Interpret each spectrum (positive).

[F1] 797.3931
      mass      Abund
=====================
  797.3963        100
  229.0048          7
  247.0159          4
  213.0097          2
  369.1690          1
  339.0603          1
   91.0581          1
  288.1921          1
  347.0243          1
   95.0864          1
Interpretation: No annotation. RT = 7.5 min

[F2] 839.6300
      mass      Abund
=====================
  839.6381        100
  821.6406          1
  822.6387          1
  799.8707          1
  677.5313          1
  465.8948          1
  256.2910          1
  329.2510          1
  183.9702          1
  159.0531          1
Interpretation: No confident match or formula. RT = 7.2 min

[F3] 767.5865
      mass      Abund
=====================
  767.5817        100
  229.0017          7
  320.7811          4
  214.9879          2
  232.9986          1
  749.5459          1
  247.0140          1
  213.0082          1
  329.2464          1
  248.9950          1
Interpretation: Unknown. RT = 7.1 min

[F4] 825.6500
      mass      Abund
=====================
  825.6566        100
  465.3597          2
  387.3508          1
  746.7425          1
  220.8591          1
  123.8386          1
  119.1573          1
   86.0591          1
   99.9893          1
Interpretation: Unknown. RT = 7.4 min

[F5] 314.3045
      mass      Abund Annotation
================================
  314.3049        100 C19H40NO2+ precursor
  268.2994         37 C18H38N+ (loss of CH2O2)
  269.3029          9
  184.2057          4 C12H26N+
  198.2210          2 C13H28N+
   83.0861          2   C6H11+
  128.1433          2  C8H18N+
   90.9770          1
Interpretation: Likely formula C19H39NO2 ([M+H]+, ion C19H40NO2+). Class: Carboxylic acids and derivatives. RT = 7.7 min

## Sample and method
Study organism: Homo sapiens
Mass spectrometer: Q Exactive
Preparation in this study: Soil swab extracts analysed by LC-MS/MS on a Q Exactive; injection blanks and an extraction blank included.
Time: 2 days since placement
Setting: pine forest
Material: soil beneath corpse left hip
Health: pre rupture
Treatment: corpse decomposition
Project: Soil from Forensics Body Decomposition Project
Repository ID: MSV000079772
